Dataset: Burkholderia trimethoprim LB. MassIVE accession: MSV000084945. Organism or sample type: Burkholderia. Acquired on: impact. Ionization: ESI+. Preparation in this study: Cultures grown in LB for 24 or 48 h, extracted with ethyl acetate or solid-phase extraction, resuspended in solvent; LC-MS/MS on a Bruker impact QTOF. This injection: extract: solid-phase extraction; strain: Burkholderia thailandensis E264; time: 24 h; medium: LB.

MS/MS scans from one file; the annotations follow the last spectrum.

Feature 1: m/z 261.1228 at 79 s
70.065:19[C4H8N+] 91.054:7[C7H7+] 98.060:9[C5H8NO+] 107.049:49[C7H7O+] 113.071:7[C5H9N2O+] 116.071:8 119.049:6[C8H7O+] 120.081:16 136.076:40[C8H10NO+] 137.078:4 154.074:15[C7H10N2O2+•] 155.081:10[C7H11N2O2+] 233.129:5[C13H17N2O2+ (CO lost)] 261.124:100[precursor]
Feature 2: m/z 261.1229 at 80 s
70.065:18[C4H8N+] 91.054:5[C7H7+] 98.060:8[C5H8NO+] 107.049:48[C7H7O+] 113.071:6[C5H9N2O+] 116.071:7 119.049:4[C8H7O+] 120.081:15 136.076:37[C8H10NO+] 147.045:3[C9H7O2+] 154.073:16[C7H10N2O2+•] 155.081:11[C7H11N2O2+] 233.129:4[C13H17N2O2+ (CO lost)] 261.123:100[precursor]
Feature 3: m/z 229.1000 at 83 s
70.065:8[C4H8N+] 84.044:4 125.071:27[C6H9N2O+] 153.102:3 181.097:100[C9H13N2O2+ (CH4S lost)] 182.100:9 229.100:9[precursor]
Feature 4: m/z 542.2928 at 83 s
70.065:12[C4H8N+] 86.096:11[C5H12N+] 130.050:8[C5H8NO3+] 147.077:28[C5H11N2O3+] 158.093:11[C6H12N3O2+] 168.077:12[C7H10N3O2+] 186.088:16[C7H12N3O3+] 210.079:11 244.129:100 245.133:9 282.145:7 283.106:8 299.172:7 542.294:47[precursor]
Feature 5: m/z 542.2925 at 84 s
70.065:15[C4H8N+] 86.096:10[C5H12N+] 147.076:28[C5H11N2O3+] 158.092:7[C6H12N3O2+] 168.077:12[C7H10N3O2+] 186.087:16[C7H12N3O3+] 210.080:7 227.103:6[C11H11N6+] 244.129:100[C10H18N3O4+] 245.132:8 282.144:8[C13H20N3O4+] 283.104:7[C11H15N4O5+] 299.171:6[C13H23N4O4+] 542.293:46[precursor]
Feature 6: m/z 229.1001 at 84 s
70.065:12[C4H8N+] 125.070:30[C6H9N2O+] 153.104:3 181.097:100[C9H13N2O2+ (CH4S lost)] 182.100:9 229.099:10[precursor]
Feature 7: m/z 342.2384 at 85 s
70.065:56[C4H8N+] 84.080:4[C5H10N+] 86.096:33[C5H12N+] 110.070:6 129.101:9[C6H13N2O+] 183.149:14 210.079:5 211.144:16 229.154:100 230.157:12 342.238:56[precursor]
Feature 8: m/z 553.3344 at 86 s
70.065:38[C4H8N+] 86.095:10[C5H12N+] 120.081:7 147.076:26[C5H11N2O3+] 183.149:20 211.144:19 212.103:7[C9H14N3O3+] 227.102:8[C10H15N2O4+] 229.154:20 244.129:74[C10H18N3O4+] 245.113:16 291.144:34 292.147:10 553.333:100[precursor]
Feature 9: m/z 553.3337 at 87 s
70.065:38[C4H8N+] 86.097:8[C5H12N+] 130.050:7[C5H8NO3+] 147.076:26[C5H11N2O3+] 183.149:30 211.143:26 212.102:6[C9H14N3O3+] 227.101:6 229.154:19 244.129:80[C10H18N3O4+] 245.113:18[C10H17N2O5+] 291.145:37[C14H19N4O3+] 292.146:11 553.334:100[precursor]
Feature 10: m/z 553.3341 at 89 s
70.065:33[C4H8N+] 86.096:9[C5H12N+] 130.050:7[C5H8NO3+] 147.076:32[C5H11N2O3+] 183.149:31 211.145:23 212.103:7[C9H14N3O3+] 227.103:8 229.155:18 244.129:77[C10H18N3O4+] 245.113:12 291.146:41 292.149:14 553.335:100[precursor]
Feature 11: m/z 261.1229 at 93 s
70.065:21[C4H8N+ pyrrolinium (proline/pyrrolidine immonium)] 91.054:5[C7H7+ benzyl/tropylium] 98.060:8[C5H8NO+] 107.049:52[C7H7O+ hydroxybenzyl] 108.052:4 113.071:7[C5H9N2O+] 116.070:11 119.049:5[C8H7O+] 120.080:17 136.075:41[C8H10NO+ tyrosine immonium] 154.073:13[C7H10N2O2+•] 155.081:10[C7H11N2O2+ (piece *C1N=C(O)C2CCCN2C1=O)] 233.127:4[C13H17N2O2+ (CO lost)] 261.123:100[precursor]
Feature 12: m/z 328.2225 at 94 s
70.065:58[C4H8N+] 72.080:22[C4H10N+] 86.096:55[C5H12N+] 116.070:100[C5H10NO2+] 183.149:21 185.164:53[C10H21N2O+] 197.128:9[C10H17N2O2+] 211.144:29 213.159:50[C11H21N2O2+] 215.139:7[C10H19N2O3+] 229.154:49 230.157:7 326.207:10 328.222:33[precursor]

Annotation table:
1 (261.1228): Tentative: cyclo(tyrosyl-prolyl) (C14H16N2O3, [M+H]+), C1(=O)C(Cc2ccc(O)cc2)N=C(O)C2CCCN12, or a close isomer.
2 (261.1229): Formula C14H16N2O3, ion [M+H]+. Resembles cyclo(tyrosyl-prolyl) (O=C1C(Cc2ccc(O)cc2)N=C(O)C2CCCN12) but not peak for peak; possibly an isomer.
3 (229.1000): The ion is C10H17N2O2S+.
4 (542.2928): Ion C23H40N7O8+, likely [M+H]+ of C23H39N7O8; structure open. Likely class: Polypeptides.
Chance of each structure for C23H39N7O8 [M+H]+: CC(C)CC(NC(=O)CNC(=O)C(N)CCC(N)=O)C(=O)N1CCCC1C(=O)NC(CCC(N)=O)C(=O)O (in silico): 10%; CCC(C)C(NC(=O)CNC(=O)C(N)CCC(N)=O)C(=O)N1CCCC1C(=O)NC(CCC(N)=O)C(=O)O (in silico): 3%; not listed: 87%
5 (542.2925): Ion C23H40N7O8+, likely [M+H]+ of C23H39N7O8; structure open. Likely class: Polypeptides.
Chance of each structure for C23H39N7O8 [M+H]+: CC(C)CC(NC(=O)CNC(=O)C(N)CCC(N)=O)C(=O)N1CCCC1C(=O)NC(CCC(N)=O)C(=O)O (in silico): 10%; CCC(C)C(NC(=O)CNC(=O)C(N)CCC(N)=O)C(=O)N1CCCC1C(=O)NC(CCC(N)=O)C(=O)O (in silico): 3%; not listed: 87%
6 (229.1001): The ion is C10H17N2O2S+.
7 (342.2384): Level 2: diprotin A | C17H31N3O4 | [M+H]+ | CCC(C)C(N)C(=O)N1CCCC1C(=O)NC(C(=O)O)C(C)CC Stereochemistry is not determined. Class: Carboxylic acids and derivatives.
8 (553.3344): Ion C26H45N6O7+, likely [M+H]+ of C26H44N6O7; structure open.
Chance of each structure for C26H44N6O7 [M+H]+: CC(C)CC(N)C(=O)N1CCCC1C(=O)NC(C(=O)N1CCCC1C(=O)NC(CCC(N)=O)C(=O)O)C(C)C: 29%; CCC(C)C(N)C(=O)N1CCCC1C(=O)NC(C(=O)N1CCCC1C(=O)NC(CCC(N)=O)C(=O)O)C(C)C (in silico): 4%; not listed: 67%
9 (553.3337): The ion is C26H45N6O7+.
10 (553.3341): Ion C26H45N6O7+, likely [M+H]+ of C26H44N6O7; structure open.
Chance of each structure for C26H44N6O7 [M+H]+: CC(C)CC(N)C(=O)N1CCCC1C(=O)NC(C(=O)N1CCCC1C(=O)NC(CCC(N)=O)C(=O)O)C(C)C: 29%; CCC(C)C(N)C(=O)N1CCCC1C(=O)NC(C(=O)N1CCCC1C(=O)NC(CCC(N)=O)C(=O)O)C(C)C (in silico): 4%; not listed: 67%
11 (261.1229): C14H16N2O3, seen as [M+H]+. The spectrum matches cyclo(tyrosyl-prolyl), O=C1C(Cc2ccc(O)cc2)N=C(O)C2CCCN12 (MSI level 2).
12 (328.2225): The ion is C16H30N3O4+. Likely class: Carboxylic acids and derivatives. May be an in-source fragment.
